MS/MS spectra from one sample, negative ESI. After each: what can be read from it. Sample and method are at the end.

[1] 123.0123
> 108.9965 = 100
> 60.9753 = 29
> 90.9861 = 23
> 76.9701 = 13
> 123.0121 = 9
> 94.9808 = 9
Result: Tentative composition C3H7O3S-. Retention 936 s. Collision energy 40.

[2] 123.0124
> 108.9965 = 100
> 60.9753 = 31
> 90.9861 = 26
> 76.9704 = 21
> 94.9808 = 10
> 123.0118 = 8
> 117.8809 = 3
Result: Peaks explained: 108.9965 C2H5O3S-, 90.9861 C2H3O2S-, 60.9753 CHOS-. Tentative composition C3H7O3S-. Retention 916 s. Collision energy 40.

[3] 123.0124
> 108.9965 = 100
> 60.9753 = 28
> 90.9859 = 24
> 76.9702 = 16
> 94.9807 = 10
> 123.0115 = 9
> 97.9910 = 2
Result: Tentative composition C3H7O3S-. Retention 946 s. Collision energy 40.

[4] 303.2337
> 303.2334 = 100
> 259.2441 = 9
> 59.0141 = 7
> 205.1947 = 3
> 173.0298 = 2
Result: Likely formula C20H32O2 ([M-H]-, ion C20H31O2-). Class: Fatty Acyls. Retention 916 s. Collision energy 40.

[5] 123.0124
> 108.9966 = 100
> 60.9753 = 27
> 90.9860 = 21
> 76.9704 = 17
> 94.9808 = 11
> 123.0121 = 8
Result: Tentative composition C3H7O3S-. Retention 967 s. Collision energy 40.

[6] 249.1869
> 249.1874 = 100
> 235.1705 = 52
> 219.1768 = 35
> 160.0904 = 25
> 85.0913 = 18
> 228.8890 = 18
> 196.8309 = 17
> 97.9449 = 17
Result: Assigned ions: 235.1705 C15H23O2-, 219.1768 C15H23O-. Likely formula C16H26O2 ([M-H]-, ion C16H25O2-). Class: Benzene and substituted derivatives. Retention 919 s. Collision energy 40.
Candidates for C16H26O2 [M-H]-, with the chance of each: 2,6-ditert-butyl-4-(methoxymethyl)phenol, COCc1cc(C(C)(C)C)c(O)c(C(C)(C)C)c1 26%; 4-(methoxymethyl)-2,6-bis(2-methylpropyl)phenol, COCc1cc(CC(C)C)c(O)c(CC(C)C)c1 6%; Cc1cc(C(C)(C)CC(C)(C)C)cc(CO)c1O 6%; 2,6-di(butan-2-yl)-4-(methoxymethyl)phenol, CCC(C)c1cc(COC)cc(C(C)CC)c1O 4%; other 58%

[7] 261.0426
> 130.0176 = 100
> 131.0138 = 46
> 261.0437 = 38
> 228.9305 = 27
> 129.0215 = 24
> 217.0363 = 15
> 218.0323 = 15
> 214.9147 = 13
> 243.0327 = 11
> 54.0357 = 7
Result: No confident match or formula. Retention 934 s. Collision energy 40.

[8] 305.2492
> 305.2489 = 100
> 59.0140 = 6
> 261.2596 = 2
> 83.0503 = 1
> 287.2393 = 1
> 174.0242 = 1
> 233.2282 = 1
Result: Fragment formulas: 287.2393 C20H31O-, 261.2596 C19H33-, 83.0503 C5H7O-, 59.0140 C2H3O2-. Composition C20H33O2-; not identified further. Class: Fatty Acyls. Retention 906 s. Collision energy 40.

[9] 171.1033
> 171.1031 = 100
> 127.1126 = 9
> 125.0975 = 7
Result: Composition C9H15O3-; not identified further. Retention 906 s. Collision energy 40.

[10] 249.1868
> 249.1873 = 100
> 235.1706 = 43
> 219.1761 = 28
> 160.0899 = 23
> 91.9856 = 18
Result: Likely formula C16H26O2 ([M-H]-, ion C16H25O2-). Class: Benzene and substituted derivatives. Retention 930 s. Collision energy 40.
Candidates for C16H26O2 [M-H]-, with the chance of each: 2,6-ditert-butyl-4-(methoxymethyl)phenol, COCc1cc(C(C)(C)C)c(O)c(C(C)(C)C)c1 28%; 4-(methoxymethyl)-2,6-bis(2-methylpropyl)phenol, COCc1cc(CC(C)C)c(O)c(CC(C)C)c1 6%; Cc1cc(C(C)(C)CC(C)(C)C)cc(CO)c1O 6%; 2,6-di(butan-2-yl)-4-(methoxymethyl)phenol, CCC(C)c1cc(COC)cc(C(C)CC)c1O 4%; other 56%

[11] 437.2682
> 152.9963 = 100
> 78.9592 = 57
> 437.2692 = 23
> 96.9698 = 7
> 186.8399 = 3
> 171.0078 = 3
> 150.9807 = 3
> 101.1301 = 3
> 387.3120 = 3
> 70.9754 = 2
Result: Diagnostic: 152.9963 glycerophosphate minus water, 96.9698 dihydrogen phosphate, 78.9592 metaphosphate. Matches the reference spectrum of LPA 18:0: C21H43O7P, ion [M-H]-. Belongs to lysophosphatidic acid. Retention 928 s. Collision energy 40.

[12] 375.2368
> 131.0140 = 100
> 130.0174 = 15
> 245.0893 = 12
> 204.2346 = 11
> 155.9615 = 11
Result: Not annotated. Retention 921 s. Collision energy 40.

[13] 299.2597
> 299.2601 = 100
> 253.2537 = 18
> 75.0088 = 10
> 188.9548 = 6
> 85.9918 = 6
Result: Composition C18H35O3-; not identified further. Class: Fatty Acyls. Retention 919 s. Collision energy 40.

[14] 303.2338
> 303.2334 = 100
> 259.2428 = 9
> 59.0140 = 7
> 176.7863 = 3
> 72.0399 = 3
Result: Likely formula C20H32O2 ([M-H]-, ion C20H31O2-). Class: Fatty Acyls. Retention 926 s. Collision energy 40.

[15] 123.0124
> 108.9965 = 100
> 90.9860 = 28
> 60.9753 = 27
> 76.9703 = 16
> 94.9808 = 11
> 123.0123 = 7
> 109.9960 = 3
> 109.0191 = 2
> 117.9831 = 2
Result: Fragments: 108.9965 C2H5O3S-, 90.9860 C2H3O2S-, 60.9753 CHOS-. Tentative composition C3H7O3S-. Retention 957 s. Collision energy 40.

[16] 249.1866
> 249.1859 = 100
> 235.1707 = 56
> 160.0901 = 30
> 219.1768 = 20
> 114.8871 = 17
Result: Likely formula C16H26O2 ([M-H]-, ion C16H25O2-). Class: Benzene and substituted derivatives. Retention 940 s. Collision energy 40.
Candidates for C16H26O2 [M-H]-, with the chance of each: 2,6-ditert-butyl-4-(methoxymethyl)phenol, COCc1cc(C(C)(C)C)c(O)c(C(C)(C)C)c1 28%; 4-(methoxymethyl)-2,6-bis(2-methylpropyl)phenol, COCc1cc(CC(C)C)c(O)c(CC(C)C)c1 6%; Cc1cc(C(C)(C)CC(C)(C)C)cc(CO)c1O 6%; 2,6-di(butan-2-yl)-4-(methoxymethyl)phenol, CCC(C)c1cc(COC)cc(C(C)CC)c1O 4%; other 56%

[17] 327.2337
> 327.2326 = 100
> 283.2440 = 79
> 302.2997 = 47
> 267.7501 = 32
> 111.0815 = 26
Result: Main product ions: 283.2440 C21H31-, 111.0815 C7H11O-. Composition C22H31O2-; not identified further. Retention 922 s. Collision energy 40.

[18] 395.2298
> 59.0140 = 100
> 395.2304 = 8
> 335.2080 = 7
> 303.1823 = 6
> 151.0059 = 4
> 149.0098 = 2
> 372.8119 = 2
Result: The ion is best explained as C18H35O9-. Retention 914 s. Collision energy 40.

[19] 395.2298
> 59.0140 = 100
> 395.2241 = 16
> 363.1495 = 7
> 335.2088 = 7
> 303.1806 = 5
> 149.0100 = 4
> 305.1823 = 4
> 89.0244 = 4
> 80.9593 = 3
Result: Tentative composition C18H35O9-. This ion alone may not settle the call. Retention 935 s. Collision energy 40.

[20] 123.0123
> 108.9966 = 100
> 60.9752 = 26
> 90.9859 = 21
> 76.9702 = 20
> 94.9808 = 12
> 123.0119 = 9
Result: Main product ions: 108.9966 C2H5O3S-, 90.9859 C2H3O2S-, 60.9752 CHOS-. Tentative composition C3H7O3S-. Retention 905 s. Collision energy 40.

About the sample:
MS platform: Thermo Q Exactive HF hybrid Orbitrap
Preparation in this study: Cortex ground in liquid nitrogen, extracted with 80% methanol, diluted to 53% methanol, centrifuged. Reversed-phase UHPLC (Hypersil GOLD aQ) on Q Exactive HF, positive and negative modes; Compound Discoverer 3.1.
Run type: pooled QC
Run details: material: Brain cortex; chromatography: Reversed phase; Thermo Hypersil GOLD aQ (100 x 2.1mm,1.9um)
Project: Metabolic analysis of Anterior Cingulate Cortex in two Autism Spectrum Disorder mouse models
